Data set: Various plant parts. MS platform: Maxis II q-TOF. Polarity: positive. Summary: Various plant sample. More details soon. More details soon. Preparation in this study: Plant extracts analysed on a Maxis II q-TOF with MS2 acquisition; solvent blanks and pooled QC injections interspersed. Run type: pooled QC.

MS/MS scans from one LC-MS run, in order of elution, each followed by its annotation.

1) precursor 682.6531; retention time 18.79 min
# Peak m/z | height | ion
95.0851 | 0.082 | C7H11+
109.1010 | 0.218 | C8H13+
121.1002 | 0.039 | 
123.1162 | 0.066 | C9H15+
135.1162 | 0.077 | C10H15+
137.1317 | 0.097 | C10H17+
147.1169 | 0.044 | C11H15+
149.1324 | 0.115 | C11H17+
151.1467 | 0.054 | C11H19+
163.1469 | 0.090 | C12H19+
177.1631 | 0.059 | C13H21+
189.1624 | 0.066 | C14H21+
191.1790 | 0.441 | C14H23+
192.1823 | 0.064 | 
203.1791 | 0.107 | C15H23+
205.1949 | 0.114 | C15H25+
217.1946 | 0.132 | C16H25+
219.2096 | 0.089 | C16H27+
245.2251 | 0.049 | C18H29+
257.2258 | 0.130 | C19H29+
259.2410 | 0.070 | C19H31+
271.2406 | 0.123 | C20H31+
273.2574 | 0.080 | C20H33+
353.3197 | 0.063 | C26H41+
409.3827 | 1.000 | C30H49+
410.3857 | 0.366 | 
411.3899 | 0.043 | 
665.6237 | 0.064 | C46H81O2+ (NH3 lost)
Which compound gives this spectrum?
Likely formula C46H80O2 ([M+NH4]+, ion C46H84NO2+).

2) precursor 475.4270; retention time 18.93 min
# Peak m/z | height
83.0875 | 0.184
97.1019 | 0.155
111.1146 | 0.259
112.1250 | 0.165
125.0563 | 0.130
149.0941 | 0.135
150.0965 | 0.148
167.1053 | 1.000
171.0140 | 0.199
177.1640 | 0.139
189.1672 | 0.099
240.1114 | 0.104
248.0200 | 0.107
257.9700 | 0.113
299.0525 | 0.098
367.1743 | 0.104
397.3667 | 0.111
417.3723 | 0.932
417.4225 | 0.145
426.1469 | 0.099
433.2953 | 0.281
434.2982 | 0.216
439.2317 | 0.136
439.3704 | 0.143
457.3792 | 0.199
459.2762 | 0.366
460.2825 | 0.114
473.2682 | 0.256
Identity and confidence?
Not annotated.

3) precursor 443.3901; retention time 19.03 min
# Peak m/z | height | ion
79.0539 | 0.048 | C6H7+
81.0705 | 0.067 | C6H9+
93.0674 | 0.069 | 
95.0839 | 0.131 | C7H11+
107.0481 | 0.192 | C7H7O+
107.0830 | 0.039 | 
109.1010 | 0.117 | C8H13+
111.0433 | 0.058 | C6H7O2+
121.0995 | 0.688 | C9H13+
123.1167 | 0.139 | C9H15+
125.0592 | 0.076 | C7H9O2+
131.0843 | 0.085 | C10H11+
137.1307 | 0.077 | C10H17+
139.1141 | 0.040 | 
149.0953 | 0.736 | C10H13O+
149.1308 | 0.061 | C11H17+
150.0985 | 0.094 | 
151.1482 | 0.039 | 
161.1319 | 0.037 | 
163.1461 | 0.050 | C12H19+
167.1066 | 1.000 | C10H15O2+
168.1077 | 0.105 | 
191.1790 | 0.102 | C14H23+
277.2885 | 0.047 | C20H37+
415.3927 | 0.112 | C29H51O+ (CO lost)
425.3777 | 0.091 | C30H49O+ (H2O lost)
427.3893 | 0.046 | 
443.3865 | 0.227 | C30H51O2+ (precursor)
Annotation?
Composition C30H51O2+; not identified further.

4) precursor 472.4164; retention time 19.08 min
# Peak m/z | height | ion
81.0698 | 0.028 | 
95.0859 | 0.061 | C7H11+
109.1021 | 0.103 | C8H13+
121.1005 | 0.042 | C9H13+
123.1173 | 0.031 | 
135.1160 | 0.064 | C10H15+
137.1318 | 0.037 | 
147.1167 | 0.030 | 
149.1318 | 0.090 | C11H17+
163.1454 | 0.054 | 
177.1633 | 0.098 | C13H21+
189.1631 | 0.107 | C14H21+
191.1779 | 0.341 | C14H23+
192.1817 | 0.122 | 
203.1777 | 0.125 | C15H23+
204.1821 | 0.031 | 
205.1931 | 0.116 | C15H25+
217.1934 | 0.062 | C16H25+
219.2083 | 0.038 | 
231.2097 | 0.028 | 
243.2118 | 0.030 | 
313.2868 | 0.070 | C23H37+
395.3652 | 1.000 | C29H47+ (C2H7NO2 lost)
395.4163 | 0.059 | 
396.3716 | 0.259 | 
397.3718 | 0.067 | 
410.3811 | 0.029 | 
455.3947 | 0.039 | 
Which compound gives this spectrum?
Likely formula C31H50O2 ([M+NH4]+, ion C31H54NO2+).

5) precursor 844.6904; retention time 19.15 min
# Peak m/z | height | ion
262.2516 | 0.021 | 
280.2622 | 0.048 | C18H34NO+
355.1872 | 0.020 | 
646.6110 | 0.024 | 
664.6236 | 0.146 | C42H82NO4+
665.6276 | 0.062 | 
682.6342 | 1.000 | C42H84NO5+
683.6371 | 0.484 | 
684.6376 | 0.093 | 
844.6853 | 0.047 | C48H94NO10+ (precursor)
Annotation?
Likely formula C48H93NO10 ([M+H]+, ion C48H94NO10+). Class: Sphingolipids.

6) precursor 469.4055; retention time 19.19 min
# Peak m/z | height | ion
95.0856 | 0.144 | C7H11+
109.1007 | 0.191 | C8H13+
119.0862 | 0.051 | C9H11+
121.0996 | 0.080 | C9H13+
123.1162 | 0.151 | C9H15+
135.1163 | 0.155 | C10H15+
137.1319 | 0.085 | C10H17+
149.1319 | 0.256 | C11H17+
161.1308 | 0.055 | C12H17+
163.1475 | 0.228 | C12H19+
175.1482 | 0.060 | C13H19+
177.1623 | 0.070 | C13H21+
189.1635 | 0.158 | C14H21+
191.1790 | 1.000 | C14H23+
192.1820 | 0.152 | 
193.1943 | 0.041 | C14H25+
203.1778 | 0.216 | C15H23+
205.1941 | 0.202 | C15H25+
217.1936 | 0.231 | C16H25+
219.2095 | 0.354 | C16H27+
220.2132 | 0.074 | 
299.2722 | 0.048 | C22H35+
409.3807 | 0.718 | C30H49+ (C2H4O2 lost)
410.3830 | 0.234 | 
411.3884 | 0.048 | 
433.2954 | 0.098 | 
434.2999 | 0.046 | 
469.4030 | 0.515 | C32H53O2+ (precursor)
Which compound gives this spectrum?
Likely formula C32H52O2 ([M+H]+, ion C32H53O2+).
Possible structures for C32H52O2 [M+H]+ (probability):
  beta-amyrin acetate, CC(=O)OC1CCC2(C)C(CCC3(C)C2CC=C2C4CC(C)(C)CCC4(C)CCC23C)C1(C)C: 0.07
  CC(=O)OC1CCC2(C)C(CCC3(C)C2CC=C2C4C(C)C(C)CCC4(C)CCC23C)C1(C)C: 0.07
  something else: 0.86

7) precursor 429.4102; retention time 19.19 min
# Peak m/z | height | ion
95.0847 | 0.250 | C7H11+
97.1006 | 0.048 | C7H13+
109.1002 | 0.144 | C8H13+
111.1154 | 0.084 | C8H15+
119.0850 | 0.092 | C9H11+
121.1009 | 0.039 | C9H13+
123.1153 | 0.093 | C9H15+
125.1315 | 0.059 | C9H17+
133.1010 | 0.044 | C10H13+
135.1147 | 0.069 | C10H15+
137.1305 | 0.102 | C10H17+
151.1467 | 0.077 | C11H19+
163.1482 | 0.070 | C12H19+
165.1640 | 0.051 | C12H21+
175.1475 | 0.046 | C13H19+
189.1633 | 0.059 | C14H21+
191.1791 | 0.469 | C14H23+
192.1816 | 0.062 | 
193.1941 | 0.046 | C14H25+
203.1780 | 0.113 | C15H23+
207.1738 | 0.045 | C14H23O+
207.2090 | 0.115 | C15H27+
217.1939 | 0.059 | C16H25+
221.2243 | 0.064 | C16H29+
411.3956 | 0.257 | C30H51+ (H2O lost)
412.4005 | 0.068 | 
427.3916 | 0.044 | 
429.4069 | 1.000 | C30H53O+ (precursor)
What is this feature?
Likely formula C30H52O ([M+H]+, ion C30H53O+).

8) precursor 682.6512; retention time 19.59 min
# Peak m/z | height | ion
95.0852 | 0.069 | C7H11+
109.1006 | 0.170 | C8H13+
121.1010 | 0.066 | C9H13+
123.1162 | 0.067 | C9H15+
135.1162 | 0.085 | C10H15+
137.1325 | 0.114 | C10H17+
147.1160 | 0.054 | C11H15+
149.1314 | 0.115 | C11H17+
163.1473 | 0.091 | C12H19+
189.1643 | 0.074 | C14H21+
191.1786 | 0.486 | C14H23+
192.1814 | 0.061 | 
203.1789 | 0.132 | C15H23+
205.1962 | 0.110 | C15H25+
217.1948 | 0.151 | C16H25+
219.2121 | 0.095 | C16H27+
257.2267 | 0.097 | C19H29+
259.2398 | 0.067 | C19H31+
271.2425 | 0.104 | C20H31+
273.2596 | 0.069 | C20H33+
409.3823 | 1.000 | C30H49+
410.3856 | 0.353 | 
607.3923 | 0.175 | 
608.3954 | 0.099 | 
663.4525 | 0.435 | 
664.4579 | 0.397 | 
665.4590 | 0.098 | 
665.6203 | 0.062 | C46H81O2+ (NH3 lost)
What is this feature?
Likely formula C46H80O2 ([M+NH4]+, ion C46H84NO2+).
